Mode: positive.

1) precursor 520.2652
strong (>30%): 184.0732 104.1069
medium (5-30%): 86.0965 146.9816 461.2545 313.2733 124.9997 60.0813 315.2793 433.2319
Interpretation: The ion is C22H44NNaO9P+. Class: Glycerophospholipids. Confidence 0.91. Eluted at 6.2 min.
Annotated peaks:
461.2545 C22H40NO7P+•
433.2319 C19H39NaO7P+ loss of C3H5NO2
313.2733 C19H37O3+
146.9816 C2H5NaO4P+
104.1069 C5H14NO+
86.0965 C5H12N+
60.0813 C3H10N+

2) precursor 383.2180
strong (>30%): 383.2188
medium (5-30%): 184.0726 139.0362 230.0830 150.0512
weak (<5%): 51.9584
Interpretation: Unassigned. Eluted at 6.2 min.

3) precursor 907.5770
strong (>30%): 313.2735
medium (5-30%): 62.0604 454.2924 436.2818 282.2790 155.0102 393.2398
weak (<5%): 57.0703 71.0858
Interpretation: The ion is C42H89N2O14P2+. Class: Glycerophospholipids. Confidence 0.99. Eluted at 6.2 min.
Annotated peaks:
454.2924 C21H45NO7P+
436.2818 C21H43NO6P+
313.2735 C19H37O3+
282.2790 C18H36NO+
155.0102 C3H8O5P+
62.0604 C2H8NO+
57.0703 C4H9+

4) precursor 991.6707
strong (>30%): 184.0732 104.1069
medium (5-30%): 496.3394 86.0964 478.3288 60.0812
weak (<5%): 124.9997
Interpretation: The ion is C48H101N2O14P2+. Class: Glycerophospholipids. Confidence 0.98. Eluted at 6.3 min.
Annotated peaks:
496.3394 C24H51NO7P+
478.3288 C24H49NO6P+
184.0732 C5H15NO4P+
124.9997 C2H6O4P+
104.1069 C5H14NO+
86.0964 C5H12N+
60.0812 C3H10N+

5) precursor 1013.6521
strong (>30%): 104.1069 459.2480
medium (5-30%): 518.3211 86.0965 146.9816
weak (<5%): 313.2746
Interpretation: The ion is C48H100N2NaO14P2+. Class: Glycerophospholipids. Confidence 0.99. Eluted at 6.3 min.
Annotated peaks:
518.3211 C24H50NNaO7P+
146.9816 C2H5NaO4P+
104.1069 C5H14NO+
86.0965 C5H12N+

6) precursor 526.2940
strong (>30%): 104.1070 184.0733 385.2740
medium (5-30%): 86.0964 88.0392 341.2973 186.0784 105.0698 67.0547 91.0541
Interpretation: The ion is C27H45NO7P+. Class: Glycerophospholipids. Confidence 0.96. Eluted at 6.4 min.
Annotated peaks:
385.2740 C25H37O3+ loss of C2H8NO4P
184.0733 C5H15NO4P+
105.0698 C8H9+
104.1070 C5H14NO+
91.0541 C7H7+
88.0392 C3H6NO2+
86.0964 C5H12N+
67.0547 C5H7+

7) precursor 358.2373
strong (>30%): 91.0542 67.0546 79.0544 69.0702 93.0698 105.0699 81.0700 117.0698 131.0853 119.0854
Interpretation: The ion is C22H32NO3+. Confidence 1.00. Eluted at 6.4 min.
Annotated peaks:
131.0853 C10H11+
119.0854 C9H11+
117.0698 C9H9+
105.0699 C8H9+
93.0698 C7H9+
91.0542 C7H7+
81.0700 C6H9+
79.0544 C6H7+
69.0702 C5H9+
67.0546 C5H7+

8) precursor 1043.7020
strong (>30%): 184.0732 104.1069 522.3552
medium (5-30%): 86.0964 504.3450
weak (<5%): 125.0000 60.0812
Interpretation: The ion is C52H105N2O14P2+. Class: Glycerophospholipids. Confidence 0.99. Eluted at 6.5 min.
Annotated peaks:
504.3450 C26H51NO6P+
184.0732 C5H15NO4P+
125.0000 C2H6O4P+
104.1069 C5H14NO+
86.0964 C5H12N+
60.0812 C3H10N+

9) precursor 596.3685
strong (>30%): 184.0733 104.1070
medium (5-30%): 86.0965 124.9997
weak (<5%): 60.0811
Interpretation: Fragments are those of a lysophosphatidylcholine. Mass fits LPC 24:6, C32H54NO7P, as [M+H]+. Double-bond position and branching are not determined. Eluted at 6.5 min.
Annotated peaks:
184.0733 C5H15NO4P+
124.9997 C2H6O4P+
104.1070 C5H14NO+
86.0965 C5H12N+
60.0811 C3H10N+

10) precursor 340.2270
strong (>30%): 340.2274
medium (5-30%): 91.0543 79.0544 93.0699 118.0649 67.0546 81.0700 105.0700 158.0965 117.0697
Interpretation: The ion is C22H30NO2+. Confidence 0.94. Eluted at 6.5 min.
Annotated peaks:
340.2274 C22H30NO2+ (precursor)
158.0965 C11H12N+ loss of C11H18O2
118.0649 C8H8N+
117.0697 C9H9+
105.0700 C8H9+
93.0699 C7H9+
91.0543 C7H7+
81.0700 C6H9+
79.0544 C6H7+
67.0546 C5H7+

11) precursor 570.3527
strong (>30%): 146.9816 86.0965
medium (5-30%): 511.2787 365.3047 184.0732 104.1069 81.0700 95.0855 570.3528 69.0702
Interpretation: Ion C28H54NNaO7P+, likely [M+Na]+ of C28H54NO7P; structure open. Class: Glycerophospholipids. Confidence 0.91. Eluted at 6.5 min.
Annotated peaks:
570.3528 C28H54NNaO7P+ (precursor)
511.2787 C25H45NaO7P+ loss of C3H9N
365.3047 C23H41O3+
146.9816 C2H5NaO4P+
104.1069 C5H14NO+
95.0855 C7H11+
86.0965 C5H12N+
81.0700 C6H9+
69.0702 C5H9+

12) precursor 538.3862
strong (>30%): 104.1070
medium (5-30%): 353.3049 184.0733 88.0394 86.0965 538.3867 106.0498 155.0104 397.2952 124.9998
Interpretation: Ion C27H57NO7P+, likely [M+H]+ of C27H56NO7P; structure open. Class: Glycerophospholipids. Confidence 0.92. Eluted at 6.6 min.
Annotated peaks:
538.3867 C27H57NO7P+ (precursor)
353.3049 C22H41O3+ loss of C5H16NO4P
184.0733 C5H15NO4P+
155.0104 C3H8O5P+
124.9998 C2H6O4P+
106.0498 C3H8NO3+
104.1070 C5H14NO+
88.0394 C3H6NO2+
86.0965 C5H12N+

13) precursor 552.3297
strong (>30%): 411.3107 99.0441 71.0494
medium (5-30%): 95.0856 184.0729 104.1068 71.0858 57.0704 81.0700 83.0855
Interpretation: The ion is C26H51NO9P+. Class: Glycerophospholipids. Confidence 0.97. Eluted at 6.6 min.
Annotated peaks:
411.3107 C24H43O5+ loss of C2H8NO4P
184.0729 C5H15NO4P+
104.1068 C5H14NO+
99.0441 C5H7O2+
95.0856 C7H11+
83.0855 C6H11+
81.0700 C6H9+
71.0858 C5H11+
71.0494 C4H7O+
57.0704 C4H9+

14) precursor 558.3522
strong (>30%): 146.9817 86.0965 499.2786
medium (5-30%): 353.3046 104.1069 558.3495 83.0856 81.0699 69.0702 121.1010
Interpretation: Ion C27H54NNaO7P+, likely [M+Na]+ of C27H54NO7P; structure open. Class: Glycerophospholipids. Confidence 0.98. Eluted at 6.7 min.
Annotated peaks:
558.3495 C27H54NNaO7P+ (precursor)
499.2786 C24H45NaO7P+ loss of C3H9N
353.3046 C22H41O3+
146.9817 C2H5NaO4P+
121.1010 C9H13+
104.1069 C5H14NO+
86.0965 C5H12N+
83.0856 C6H11+
81.0699 C6H9+
69.0702 C5H9+

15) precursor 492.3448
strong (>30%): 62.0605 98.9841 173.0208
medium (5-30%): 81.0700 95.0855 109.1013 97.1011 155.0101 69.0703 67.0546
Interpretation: Formula C25H50NO6P ([M+H]+), rings plus double bonds: 2. No structure assigned. Eluted at 6.7 min.
Annotated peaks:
173.0208 C3H10O6P+
155.0101 C3H8O5P+
109.1013 C8H13+
98.9841 H4O4P+
97.1011 C7H13+
95.0855 C7H11+
81.0700 C6H9+
69.0703 C5H9+
67.0546 C5H7+
62.0605 C2H8NO+

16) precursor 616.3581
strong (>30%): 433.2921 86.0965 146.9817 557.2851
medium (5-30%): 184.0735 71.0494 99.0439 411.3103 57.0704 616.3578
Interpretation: The ion is C29H56NNaO9P+. Class: Glycerophospholipids. Confidence 0.99. Eluted at 6.7 min.
Annotated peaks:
616.3578 C29H56NNaO9P+ (precursor)
557.2851 C26H47NaO9P+ loss of C3H9N
433.2921 C24H42NaO5+ loss of C5H14NO4P
411.3103 C24H43O5+
146.9817 C2H5NaO4P+
99.0439 C5H7O2+
86.0965 C5H12N+
71.0494 C4H7O+
57.0704 C4H9+

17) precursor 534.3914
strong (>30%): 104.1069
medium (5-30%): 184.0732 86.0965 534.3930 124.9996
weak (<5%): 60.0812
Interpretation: The ion is C28H57NO6P+. Class: Glycerophospholipids. Confidence 0.99. Eluted at 6.8 min.
Annotated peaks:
534.3930 C28H57NO6P+ (precursor)
184.0732 C5H15NO4P+
124.9996 C2H6O4P+
104.1069 C5H14NO+
86.0965 C5H12N+
60.0812 C3H10N+

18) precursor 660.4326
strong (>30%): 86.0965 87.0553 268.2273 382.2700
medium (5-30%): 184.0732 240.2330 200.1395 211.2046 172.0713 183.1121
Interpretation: Ion C35H58N5O7+, likely [M+H]+ of C35H57N5O7; structure open. Class: Polypeptides. Confidence 0.97. Eluted at 6.8 min.
Candidates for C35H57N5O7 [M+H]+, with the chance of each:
CCCCCCCCCCCCCC(=O)NCC(=O)NC(CC(N)=O)C(=O)NC(C(=O)NC(Cc1ccccc1)C(=O)O)C(C)CC (in silico) 0.17
something else 0.83
Annotated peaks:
382.2700 C20H36N3O4+
268.2273 C16H30NO2+
240.2330 C15H30NO+
200.1395 C9H18N3O2+
184.0732 C9H12O4+•
183.1121 C9H15N2O2+
172.0713 C6H10N3O3+
87.0553 C3H7N2O+
86.0965 C5H12N+

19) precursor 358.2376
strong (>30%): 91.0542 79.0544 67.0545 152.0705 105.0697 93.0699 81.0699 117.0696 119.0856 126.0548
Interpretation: The ion is C22H32NO3+. Confidence 1.00. Eluted at 6.8 min.
Annotated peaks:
152.0705 C8H10NO2+
126.0548 C6H8NO2+
119.0856 C9H11+
117.0696 C9H9+
105.0697 C8H9+
93.0699 C7H9+
91.0542 C7H7+
81.0699 C6H9+
79.0544 C6H7+
67.0545 C5H7+

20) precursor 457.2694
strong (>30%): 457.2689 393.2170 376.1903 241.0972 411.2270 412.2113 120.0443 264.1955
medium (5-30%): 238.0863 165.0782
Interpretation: Tentative composition C26H37N2O5+. Confidence 0.54. Eluted at 6.9 min.
Annotated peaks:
457.2689 C26H37N2O5+ (precursor)
412.2113 C24H30NO5+ loss of C2H7N
411.2270 C24H31N2O4+ loss of C2H6O
393.2170 C24H29N2O3+ loss of C2H8O2
376.1903 C24H26NO3+ loss of C2H11NO2
264.1955 C16H26NO2+ loss of C10H11NO3
241.0972 C14H13N2O2+
238.0863 C15H12NO2+
165.0782 C9H11NO2+•
120.0443 C7H6NO+

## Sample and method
Source given for the study: environmental samples
MS platform: Q Exactive
Study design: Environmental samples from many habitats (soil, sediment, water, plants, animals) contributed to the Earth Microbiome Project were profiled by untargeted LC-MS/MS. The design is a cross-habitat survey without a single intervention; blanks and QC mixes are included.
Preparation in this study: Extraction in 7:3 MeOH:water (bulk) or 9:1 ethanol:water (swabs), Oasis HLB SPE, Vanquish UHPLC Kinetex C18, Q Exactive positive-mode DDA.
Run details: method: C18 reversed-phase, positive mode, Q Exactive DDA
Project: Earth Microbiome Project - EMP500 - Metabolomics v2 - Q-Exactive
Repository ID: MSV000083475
